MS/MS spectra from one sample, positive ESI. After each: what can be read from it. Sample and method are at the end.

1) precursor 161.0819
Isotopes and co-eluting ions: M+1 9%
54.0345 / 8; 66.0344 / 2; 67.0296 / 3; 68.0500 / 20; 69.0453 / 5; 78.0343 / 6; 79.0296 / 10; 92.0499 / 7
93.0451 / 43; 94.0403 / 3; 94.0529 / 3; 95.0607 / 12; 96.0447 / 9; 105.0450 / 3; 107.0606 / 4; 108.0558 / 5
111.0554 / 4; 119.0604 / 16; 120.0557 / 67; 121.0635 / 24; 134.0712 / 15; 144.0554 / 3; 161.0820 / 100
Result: Ion formula C8H9N4+; adduct and structure open. Eluted at 24.6 min. Collision energy 30.

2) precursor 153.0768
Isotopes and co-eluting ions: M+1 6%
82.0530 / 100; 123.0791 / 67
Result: Likely formula C6H8N4O ([M+H]+, ion C6H9N4O+). Eluted at 24.6 min. Collision energy 30.
Candidates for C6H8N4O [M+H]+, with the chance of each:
- 2-methyl-5-(nitrosomethyl)pyrimidin-4-amine, Cc1ncc(CN=O)c(N)n1: 0.08
- N-(2,6-dimethylpyrimidin-4-yl)nitrous amide, Cc1cc(NN=O)nc(C)n1: 0.04
- none of these: 0.88

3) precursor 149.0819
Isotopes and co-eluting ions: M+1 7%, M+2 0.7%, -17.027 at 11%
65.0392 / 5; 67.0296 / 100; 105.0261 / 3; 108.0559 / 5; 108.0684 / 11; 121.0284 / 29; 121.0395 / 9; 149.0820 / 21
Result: Ion formula C7H9N4+; adduct and structure open. Eluted at 24.6 min. Collision energy 30.
Candidates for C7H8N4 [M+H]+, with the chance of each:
- (2,6-dimethylpyrimidin-4-yl)cyanamide, Cc1cc(NC#N)nc(C)n1: 0.40
- 5,7-dimethyl-[1,2,4]triazolo[1,5-a]pyrimidine, Cc1cc(C)n2ncnc2n1: 0.08
- (4,6-Dimethylpyrimidin-2-yl)cyanamide, Cc1cc(C)nc(NC#N)n1: 0.06
- none of these: 0.46

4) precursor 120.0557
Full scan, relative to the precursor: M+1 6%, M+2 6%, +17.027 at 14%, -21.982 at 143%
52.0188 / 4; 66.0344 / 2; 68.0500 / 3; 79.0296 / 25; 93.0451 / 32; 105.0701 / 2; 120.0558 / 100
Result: Ion formula C6H6N3+; adduct and structure open. Eluted at 24.6 min. Collision energy 30.

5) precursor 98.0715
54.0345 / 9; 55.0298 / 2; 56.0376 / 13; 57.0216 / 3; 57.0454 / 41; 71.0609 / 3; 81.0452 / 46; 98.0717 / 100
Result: Peaks explained: 81.0452 C4H5N2+, 57.0454 C2H5N2+. Ion formula C4H8N3+; adduct and structure open. Eluted at 24.6 min. Collision energy 30.

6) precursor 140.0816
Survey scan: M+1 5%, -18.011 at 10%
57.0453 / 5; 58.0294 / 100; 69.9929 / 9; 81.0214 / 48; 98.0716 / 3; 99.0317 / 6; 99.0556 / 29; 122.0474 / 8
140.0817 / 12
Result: Ion formula C6H10N3O+; adduct and structure open. Eluted at 24.6 min. Collision energy 30.
Candidates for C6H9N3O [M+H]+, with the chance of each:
- 2-methoxy-4,6-dimethyl-1,3,5-triazine, COc1nc(C)nc(C)n1: 0.11
- none of these: 0.89

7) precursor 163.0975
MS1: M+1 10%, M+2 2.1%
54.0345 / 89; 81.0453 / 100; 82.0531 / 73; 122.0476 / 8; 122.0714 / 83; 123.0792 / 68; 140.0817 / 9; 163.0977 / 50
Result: Fragments: 122.0714 C6H8N3+, 81.0453 C4H5N2+, 54.0345 C3H4N+. Ion formula C8H11N4+; adduct and structure open. Eluted at 24.6 min. Collision energy 30.

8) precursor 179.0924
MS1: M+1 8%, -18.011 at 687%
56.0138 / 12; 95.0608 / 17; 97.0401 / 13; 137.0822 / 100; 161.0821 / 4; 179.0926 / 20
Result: Ion formula C8H11N4O+; adduct and structure open. Eluted at 24.6 min. Collision energy 30.

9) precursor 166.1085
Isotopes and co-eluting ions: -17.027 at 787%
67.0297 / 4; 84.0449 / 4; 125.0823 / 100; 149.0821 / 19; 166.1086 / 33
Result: Main product ions: 149.0821 C7H9N4+, 125.0823 C5H9N4+, 67.0297 C3H3N2+. Ion formula C7H12N5+; adduct and structure open. Eluted at 24.7 min. Collision energy 30.

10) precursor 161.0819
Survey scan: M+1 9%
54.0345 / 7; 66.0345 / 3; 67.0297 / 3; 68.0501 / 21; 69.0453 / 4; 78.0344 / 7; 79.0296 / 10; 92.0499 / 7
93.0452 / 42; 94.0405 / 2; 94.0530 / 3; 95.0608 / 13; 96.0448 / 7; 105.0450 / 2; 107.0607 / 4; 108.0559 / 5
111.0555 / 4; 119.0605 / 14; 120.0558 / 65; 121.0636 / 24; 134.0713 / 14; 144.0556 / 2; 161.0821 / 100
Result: Ion formula C8H9N4+; adduct and structure open. Eluted at 24.7 min. Collision energy 30.

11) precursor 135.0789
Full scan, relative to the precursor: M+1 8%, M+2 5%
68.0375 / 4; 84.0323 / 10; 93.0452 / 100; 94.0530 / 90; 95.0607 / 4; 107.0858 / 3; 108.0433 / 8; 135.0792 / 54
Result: Unassigned. Eluted at 24.7 min. Collision energy 30.

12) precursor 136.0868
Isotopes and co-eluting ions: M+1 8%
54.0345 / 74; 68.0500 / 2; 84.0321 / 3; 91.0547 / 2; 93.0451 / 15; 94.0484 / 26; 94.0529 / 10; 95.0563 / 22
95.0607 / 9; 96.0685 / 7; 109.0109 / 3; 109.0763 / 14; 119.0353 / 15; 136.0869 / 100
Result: Ion formula C7H10N3+; adduct and structure open. Eluted at 24.7 min. Collision energy 30.
Candidates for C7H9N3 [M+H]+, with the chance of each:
- 3-(2-Methyl-1H-imidazol-1-yl)propanenitrile, Cc1nccn1CCC#N: 0.11
- none of these: 0.89

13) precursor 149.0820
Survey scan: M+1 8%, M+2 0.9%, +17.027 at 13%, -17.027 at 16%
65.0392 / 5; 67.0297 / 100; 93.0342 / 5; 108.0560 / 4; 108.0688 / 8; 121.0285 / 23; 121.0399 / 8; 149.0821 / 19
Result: Ion formula C7H9N4+; adduct and structure open. Eluted at 24.7 min. Collision energy 30.
Candidates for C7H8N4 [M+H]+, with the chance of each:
- (2,6-dimethylpyrimidin-4-yl)cyanamide, Cc1cc(NC#N)nc(C)n1: 0.40
- 5,7-dimethyl-[1,2,4]triazolo[1,5-a]pyrimidine, Cc1cc(C)n2ncnc2n1: 0.08
- (4,6-Dimethylpyrimidin-2-yl)cyanamide, Cc1cc(C)nc(NC#N)n1: 0.06
- none of these: 0.46

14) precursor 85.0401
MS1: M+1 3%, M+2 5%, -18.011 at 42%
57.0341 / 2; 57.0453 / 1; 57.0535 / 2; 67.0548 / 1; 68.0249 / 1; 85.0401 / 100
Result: Unassigned. Eluted at 24.7 min. Collision energy 30.

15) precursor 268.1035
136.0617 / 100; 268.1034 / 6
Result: Ion formula C10H14N5O4+; adduct and structure open. Eluted at 24.7 min. Collision energy 30.
Candidates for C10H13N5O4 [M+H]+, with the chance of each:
- 2-(hydroxymethyl)-5-(2-imino-1H-purin-9-yl)oxolane-3,4-diol, N=c1nc2c(c[nH]1)ncn2C1OC(CO)C(O)C1O: 0.12
- Adenosine, Nc1ncnc2c1ncn2C1OC(CO)C(O)C1O: 0.07
- 2-(6-aminopurin-9-yl)-5-methoxyoxolane-3,4-diol, COC1OC(n2cnc3c(N)ncnc32)C(O)C1O: 0.07
- none of these: 0.74

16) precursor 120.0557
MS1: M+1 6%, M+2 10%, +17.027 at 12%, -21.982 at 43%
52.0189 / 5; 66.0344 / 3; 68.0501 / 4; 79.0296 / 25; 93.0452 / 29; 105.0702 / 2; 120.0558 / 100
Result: Ion formula C6H6N3+; adduct and structure open. Eluted at 24.7 min. Collision energy 30.

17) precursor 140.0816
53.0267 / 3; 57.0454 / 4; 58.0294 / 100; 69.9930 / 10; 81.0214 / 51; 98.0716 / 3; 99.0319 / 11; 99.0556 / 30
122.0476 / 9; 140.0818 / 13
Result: Ion formula C6H10N3O+; adduct and structure open. Eluted at 24.7 min. Collision energy 30.
Candidates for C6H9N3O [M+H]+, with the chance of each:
- 2-methoxy-4,6-dimethyl-1,3,5-triazine, COc1nc(C)nc(C)n1: 0.11
- none of these: 0.89

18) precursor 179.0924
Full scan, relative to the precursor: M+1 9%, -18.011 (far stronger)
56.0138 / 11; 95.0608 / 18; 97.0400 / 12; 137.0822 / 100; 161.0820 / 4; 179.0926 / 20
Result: Peaks explained: 137.0822 C6H9N4+, 97.0400 C4H5N2O+, 95.0608 C5H7N2+, 56.0138 C2H2NO+. Ion formula C8H11N4O+; adduct and structure open. Eluted at 24.7 min. Collision energy 30.

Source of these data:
Species: Mus musculus
Mass spectrometer: Thermo Q Exactive HF-X Orbitrap
This injection: method: HILIC positive mode; extract: acetonitrile/methanol/water 4/4/2; treatment: fed (control); material: Liver; genotype: wild type
Data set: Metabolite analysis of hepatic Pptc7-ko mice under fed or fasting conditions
